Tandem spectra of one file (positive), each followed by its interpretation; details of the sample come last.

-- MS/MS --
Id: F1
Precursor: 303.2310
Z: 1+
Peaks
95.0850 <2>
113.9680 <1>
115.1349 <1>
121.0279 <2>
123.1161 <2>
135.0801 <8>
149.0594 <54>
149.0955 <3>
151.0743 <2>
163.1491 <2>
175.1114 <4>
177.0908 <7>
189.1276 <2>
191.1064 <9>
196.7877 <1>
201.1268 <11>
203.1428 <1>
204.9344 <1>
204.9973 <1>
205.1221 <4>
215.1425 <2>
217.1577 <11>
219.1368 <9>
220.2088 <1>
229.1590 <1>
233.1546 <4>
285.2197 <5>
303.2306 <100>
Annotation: The ion is C20H31O2+. RT = 24.2 min.
Annotated peaks: 123.1161 C9H15+; 135.0801 C9H11O+; 149.0594 C9H9O2+; 149.0955 C10H13O+; 175.1114 C12H15O+; 177.0908 C11H13O2+; 191.1064 C12H15O2+; 201.1268 C14H17O+; 205.1221 C13H17O2+ loss of C7H14; 215.1425 C15H19O+ loss of C5H12O; 217.1577 C15H21O+ loss of C5H10O; 219.1368 C14H19O2+ loss of C6H12; 303.2306 C20H31O2+ (precursor)

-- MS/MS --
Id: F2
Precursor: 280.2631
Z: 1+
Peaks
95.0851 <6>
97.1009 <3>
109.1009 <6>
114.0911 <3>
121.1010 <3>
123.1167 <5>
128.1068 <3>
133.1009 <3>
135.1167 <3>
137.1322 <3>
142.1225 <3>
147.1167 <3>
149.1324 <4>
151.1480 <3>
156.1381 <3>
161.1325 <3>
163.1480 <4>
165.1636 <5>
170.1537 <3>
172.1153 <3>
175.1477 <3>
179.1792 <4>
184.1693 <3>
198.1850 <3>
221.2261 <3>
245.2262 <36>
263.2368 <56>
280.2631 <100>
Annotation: The ion is C18H34NO+. Class: Fatty Acyls. RT = 24.4 min.
Annotated peaks: 95.0851 C7H11+; 97.1009 C7H13+; 109.1009 C8H13+; 114.0911 C6H12NO+; 121.1010 C9H13+; 123.1167 C9H15+; 128.1068 C7H14NO+; 133.1009 C10H13+; 135.1167 C10H15+; 137.1322 C10H17+; 142.1225 C8H16NO+; 147.1167 C11H15+; 149.1324 C11H17+; 151.1480 C11H19+; 156.1381 C9H18NO+; 163.1480 C12H19+; 165.1636 C12H21+; 170.1537 C10H20NO+; 179.1792 C13H23+; 184.1693 C11H22NO+ loss of C7H12; 198.1850 C12H24NO+ loss of C6H10; 221.2261 C16H29+ loss of C2H5NO; 245.2262 C18H29+ loss of H2O + NH3; 263.2368 C18H31O+ loss of NH3; 280.2631 C18H34NO+ (precursor)

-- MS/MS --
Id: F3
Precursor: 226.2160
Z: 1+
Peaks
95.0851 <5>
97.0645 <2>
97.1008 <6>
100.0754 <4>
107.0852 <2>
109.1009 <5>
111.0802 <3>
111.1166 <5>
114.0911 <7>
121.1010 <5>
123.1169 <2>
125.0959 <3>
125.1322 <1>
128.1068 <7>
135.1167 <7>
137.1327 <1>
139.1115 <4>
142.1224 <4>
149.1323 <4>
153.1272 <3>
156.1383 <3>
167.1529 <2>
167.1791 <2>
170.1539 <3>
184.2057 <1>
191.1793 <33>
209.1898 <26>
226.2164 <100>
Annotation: The ion is C14H28NO+. Class: Fatty Acyls. RT = 25.5 min.
Annotated peaks: 95.0851 C7H11+; 97.0645 C6H9O+; 97.1008 C7H13+; 100.0754 C5H10NO+; 107.0852 C8H11+; 109.1009 C8H13+; 111.0802 C7H11O+; 111.1166 C8H15+; 114.0911 C6H12NO+; 121.1010 C9H13+; 123.1169 C9H15+; 125.0959 C8H13O+; 125.1322 C9H17+; 128.1068 C7H14NO+ loss of C7H14; 139.1115 C9H15O+ loss of C5H13N; 142.1224 C8H16NO+ loss of C6H12; 149.1323 C11H17+ loss of C3H11NO; 153.1272 C10H17O+ loss of C4H11N; 156.1383 C9H18NO+ loss of C5H10; 167.1791 C12H23+ loss of C2H5NO; 170.1539 C10H20NO+ loss of C4H8; 191.1793 C14H23+ loss of H2O + NH3; 209.1898 C14H25O+ loss of NH3; 226.2164 C14H28NO+ (precursor)

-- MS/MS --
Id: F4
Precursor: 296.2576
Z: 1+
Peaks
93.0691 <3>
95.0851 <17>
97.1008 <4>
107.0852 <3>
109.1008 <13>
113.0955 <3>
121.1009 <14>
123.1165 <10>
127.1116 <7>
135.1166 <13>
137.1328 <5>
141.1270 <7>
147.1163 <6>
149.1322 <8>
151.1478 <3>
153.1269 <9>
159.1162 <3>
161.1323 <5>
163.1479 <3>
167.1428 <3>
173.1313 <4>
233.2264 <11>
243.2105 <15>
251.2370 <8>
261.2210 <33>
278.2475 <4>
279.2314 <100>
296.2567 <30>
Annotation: The ion is C18H34NO2+. Class: Fatty Acyls. RT = 25.3 min.
Annotated peaks: 95.0851 C7H11+; 97.1008 C7H13+; 109.1008 C8H13+; 121.1009 C9H13+; 123.1165 C9H15+; 127.1116 C8H15O+; 135.1166 C10H15+; 137.1328 C10H17+; 141.1270 C9H17O+; 147.1163 C11H15+; 149.1322 C11H17+; 153.1269 C10H17O+; 161.1323 C12H17+; 233.2264 C17H29+ loss of CH5NO2; 243.2105 C18H27+ loss of 2 H2O + NH3; 251.2370 C17H31O+ loss of CH3NO; 261.2210 C18H29O+ loss of H2O + NH3; 278.2475 C18H32NO+ loss of H2O; 279.2314 C18H31O2+ loss of NH3; 296.2567 C18H34NO2+ (precursor)

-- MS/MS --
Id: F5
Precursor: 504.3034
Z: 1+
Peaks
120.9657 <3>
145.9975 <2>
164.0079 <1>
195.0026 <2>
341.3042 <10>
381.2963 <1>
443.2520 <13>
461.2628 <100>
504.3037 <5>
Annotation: LPE 18:0, C23H48NO7P, [M+Na]+ (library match). Class: lysophosphatidylethanolamine. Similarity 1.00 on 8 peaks. RT = 24.2 min.
Annotated peaks: 145.9975 C2H6NNaO3P+; 164.0079 C2H8NNaO4P+; 195.0026 C3H9NaO6P+; 341.3042 C21H41O3+; 381.2963 C21H42NaO4+; 443.2520 C21H41NaO6P+ loss of C2H7NO; 461.2628 C21H43NaO7P+ loss of C2H5N; 504.3037 C23H48NNaO7P+ (precursor)

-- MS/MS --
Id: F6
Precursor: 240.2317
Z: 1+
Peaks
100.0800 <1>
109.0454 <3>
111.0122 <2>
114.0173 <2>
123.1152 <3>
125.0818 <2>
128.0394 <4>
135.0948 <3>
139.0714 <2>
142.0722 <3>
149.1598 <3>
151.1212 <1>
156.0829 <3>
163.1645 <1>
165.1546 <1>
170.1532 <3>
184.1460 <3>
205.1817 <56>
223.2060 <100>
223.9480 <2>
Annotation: The ion is C15H30NO+. RT = 24.6 min.
Annotated peaks: 223.2060 C15H27O+ loss of NH3

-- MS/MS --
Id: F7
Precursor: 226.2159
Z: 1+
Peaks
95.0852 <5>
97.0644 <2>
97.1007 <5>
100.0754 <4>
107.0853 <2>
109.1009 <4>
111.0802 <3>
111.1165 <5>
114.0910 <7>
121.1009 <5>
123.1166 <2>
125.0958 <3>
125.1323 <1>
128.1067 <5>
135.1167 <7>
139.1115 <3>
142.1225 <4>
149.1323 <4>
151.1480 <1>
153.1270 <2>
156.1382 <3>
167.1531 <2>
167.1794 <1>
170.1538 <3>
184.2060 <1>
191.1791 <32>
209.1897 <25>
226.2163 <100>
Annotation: The ion is C14H28NO+. Class: Fatty Acyls. RT = 24.4 min.
Annotated peaks: 95.0852 C7H11+; 97.0644 C6H9O+; 97.1007 C7H13+; 100.0754 C5H10NO+; 107.0853 C8H11+; 109.1009 C8H13+; 111.0802 C7H11O+; 111.1165 C8H15+; 114.0910 C6H12NO+; 121.1009 C9H13+; 123.1166 C9H15+; 125.0958 C8H13O+; 128.1067 C7H14NO+ loss of C7H14; 139.1115 C9H15O+ loss of C5H13N; 142.1225 C8H16NO+ loss of C6H12; 149.1323 C11H17+ loss of C3H11NO; 153.1270 C10H17O+ loss of C4H11N; 156.1382 C9H18NO+ loss of C5H10; 167.1794 C12H23+ loss of C2H5NO; 170.1538 C10H20NO+ loss of C4H8; 191.1791 C14H23+ loss of H2O + NH3; 209.1897 C14H25O+ loss of NH3; 226.2163 C14H28NO+ (precursor)

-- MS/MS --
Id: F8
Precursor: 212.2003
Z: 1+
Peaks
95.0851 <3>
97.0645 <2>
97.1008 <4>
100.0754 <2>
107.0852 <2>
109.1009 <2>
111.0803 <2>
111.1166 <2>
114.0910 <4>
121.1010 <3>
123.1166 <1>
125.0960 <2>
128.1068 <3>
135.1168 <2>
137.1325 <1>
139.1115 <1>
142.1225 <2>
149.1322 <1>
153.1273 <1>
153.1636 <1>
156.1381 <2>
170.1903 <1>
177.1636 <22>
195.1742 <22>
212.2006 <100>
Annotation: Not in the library, but it fragments like delta-Tridecalactone (CCCCCCCCC1CCCC(=O)O1) offset by -0.9840 = +HN -O. That gives C13H25NO ([M+H]+). Reads as O replaced by NH (such as acid to amide). Treat the relationship as a lead only. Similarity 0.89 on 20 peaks. RT = 24.5 min.
Annotated peaks: 95.0851 C7H11+; 97.1008 C7H13+; 100.0754 C5H10NO+; 107.0852 C8H11+; 109.1009 C8H13+; 111.1166 C8H15+; 114.0910 C6H12NO+ loss of C7H14; 123.1166 C9H15+ loss of C4H11NO; 125.0960 C8H13O+ loss of C5H13N; 128.1068 C7H14NO+ loss of C6H12; 135.1168 C10H15+ loss of C3H11NO; 137.1325 C10H17+ loss of C3H9NO; 139.1115 C9H15O+ loss of C4H11N; 142.1225 C8H16NO+ loss of C5H10; 149.1322 C11H17+ loss of C2H9NO; 153.1273 C10H17O+ loss of C3H9N; 156.1381 C9H18NO+ loss of C4H8; 177.1636 C13H21+ loss of H2O + NH3; 195.1742 C13H23O+ loss of NH3; 212.2006 C13H26NO+ (precursor)

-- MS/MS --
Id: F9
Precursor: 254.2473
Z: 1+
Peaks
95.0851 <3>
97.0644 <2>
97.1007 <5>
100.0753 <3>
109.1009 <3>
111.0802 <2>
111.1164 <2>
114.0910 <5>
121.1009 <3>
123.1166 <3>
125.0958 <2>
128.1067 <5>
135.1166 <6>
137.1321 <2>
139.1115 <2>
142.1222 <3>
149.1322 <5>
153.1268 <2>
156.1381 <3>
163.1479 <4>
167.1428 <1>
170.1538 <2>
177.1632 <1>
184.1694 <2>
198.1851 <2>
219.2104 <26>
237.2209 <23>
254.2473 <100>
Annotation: C16H32NO+; most likely C16H31NO as [M+H]+. No structure assigned. Class: Fatty Acyls. RT = 24.5 min.
Annotated peaks: 95.0851 C7H11+; 97.0644 C6H9O+; 97.1007 C7H13+; 100.0753 C5H10NO+; 109.1009 C8H13+; 111.0802 C7H11O+; 111.1164 C8H15+; 114.0910 C6H12NO+; 121.1009 C9H13+; 123.1166 C9H15+; 125.0958 C8H13O+; 128.1067 C7H14NO+; 135.1166 C10H15+; 137.1321 C10H17+; 139.1115 C9H15O+; 142.1222 C8H16NO+; 153.1268 C10H17O+; 156.1381 C9H18NO+ loss of C7H14; 167.1428 C11H19O+ loss of C5H13N; 170.1538 C10H20NO+ loss of C6H12; 177.1632 C13H21+ loss of C3H11NO; 184.1694 C11H22NO+ loss of C5H10; 198.1851 C12H24NO+ loss of C4H8; 219.2104 C16H27+ loss of H2O + NH3; 237.2209 C16H29O+ loss of NH3; 254.2473 C16H32NO+ (precursor)

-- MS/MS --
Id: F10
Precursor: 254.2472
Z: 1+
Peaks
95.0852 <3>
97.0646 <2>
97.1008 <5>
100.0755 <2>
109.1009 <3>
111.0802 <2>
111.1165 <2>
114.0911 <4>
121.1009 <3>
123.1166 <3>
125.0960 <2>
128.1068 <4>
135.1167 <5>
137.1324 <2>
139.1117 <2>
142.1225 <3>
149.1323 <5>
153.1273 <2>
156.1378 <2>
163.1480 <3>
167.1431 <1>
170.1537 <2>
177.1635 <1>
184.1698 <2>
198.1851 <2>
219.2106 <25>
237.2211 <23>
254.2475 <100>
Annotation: C16H32NO+; most likely C16H31NO as [M+H]+. No structure assigned. Class: Fatty Acyls. RT = 23.4 min.
Annotated peaks: 95.0852 C7H11+; 97.0646 C6H9O+; 97.1008 C7H13+; 100.0755 C5H10NO+; 109.1009 C8H13+; 111.0802 C7H11O+; 111.1165 C8H15+; 114.0911 C6H12NO+; 121.1009 C9H13+; 123.1166 C9H15+; 125.0960 C8H13O+; 128.1068 C7H14NO+; 135.1167 C10H15+; 137.1324 C10H17+; 139.1117 C9H15O+; 142.1225 C8H16NO+; 153.1273 C10H17O+; 156.1378 C9H18NO+ loss of C7H14; 167.1431 C11H19O+ loss of C5H13N; 170.1537 C10H20NO+ loss of C6H12; 177.1635 C13H21+ loss of C3H11NO; 184.1698 C11H22NO+ loss of C5H10; 198.1851 C12H24NO+ loss of C4H8; 219.2106 C16H27+ loss of H2O + NH3; 237.2211 C16H29O+ loss of NH3; 254.2475 C16H32NO+ (precursor)

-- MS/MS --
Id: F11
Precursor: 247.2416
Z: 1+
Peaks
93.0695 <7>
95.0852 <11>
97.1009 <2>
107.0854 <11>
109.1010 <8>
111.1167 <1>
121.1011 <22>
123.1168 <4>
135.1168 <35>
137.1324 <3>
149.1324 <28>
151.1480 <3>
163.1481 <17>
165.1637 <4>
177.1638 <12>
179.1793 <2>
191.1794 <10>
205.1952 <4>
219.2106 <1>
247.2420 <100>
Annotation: The ion is C18H31+. RT = 24.4 min.
Annotated peaks: 93.0695 C7H9+; 95.0852 C7H11+; 97.1009 C7H13+; 107.0854 C8H11+; 109.1010 C8H13+; 121.1011 C9H13+; 123.1168 C9H15+; 135.1168 C10H15+; 137.1324 C10H17+; 149.1324 C11H17+ loss of C7H14; 151.1480 C11H19+ loss of C7H12; 163.1481 C12H19+ loss of C6H12; 165.1637 C12H21+ loss of C6H10; 177.1638 C13H21+ loss of C5H10; 179.1793 C13H23+ loss of C5H8; 191.1794 C14H23+ loss of C4H8; 205.1952 C15H25+ loss of C3H6; 247.2420 C18H31+ (precursor)

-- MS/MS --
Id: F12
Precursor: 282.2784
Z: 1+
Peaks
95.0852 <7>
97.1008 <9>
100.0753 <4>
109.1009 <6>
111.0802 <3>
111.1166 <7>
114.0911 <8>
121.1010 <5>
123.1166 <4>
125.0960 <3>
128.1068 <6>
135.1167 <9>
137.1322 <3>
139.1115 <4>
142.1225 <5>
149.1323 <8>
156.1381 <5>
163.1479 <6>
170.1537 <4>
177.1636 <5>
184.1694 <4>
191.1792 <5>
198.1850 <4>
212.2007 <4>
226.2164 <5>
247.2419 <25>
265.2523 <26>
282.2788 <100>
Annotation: [M+H]+ of FA 18:1 amide, C18H35NO; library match, given at the level the spectrum supports. Compound class: fatty acid amide. RT = 24.0 min.
Annotated peaks: 95.0852 C7H11+; 97.1008 C7H13+; 100.0753 C5H10NO+; 109.1009 C8H13+; 111.0802 C7H11O+; 111.1166 C8H15+; 114.0911 C6H12NO+; 121.1010 C9H13+; 123.1166 C9H15+; 125.0960 C8H13O+; 128.1068 C7H14NO+; 135.1167 C10H15+; 137.1322 C10H17+; 139.1115 C9H15O+; 142.1225 C8H16NO+; 149.1323 C11H17+; 156.1381 C9H18NO+; 170.1537 C10H20NO+; 184.1694 C11H22NO+ loss of C7H14; 198.1850 C12H24NO+ loss of C6H12; 212.2007 C13H26NO+ loss of C5H10; 226.2164 C14H28NO+ loss of C4H8; 247.2419 C18H31+ loss of H2O + NH3; 265.2523 C18H33O+ loss of NH3; 282.2788 C18H36NO+ (precursor)

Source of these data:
Species: Homo sapiens
Mass spectrometer: LTQ Orbitrap Velos
Run details: material: Calu-3 2B4 cells; treatment: MERS-CoV delta16 mutant infection; method: lipidomics, positive mode; time: 7 hours
Data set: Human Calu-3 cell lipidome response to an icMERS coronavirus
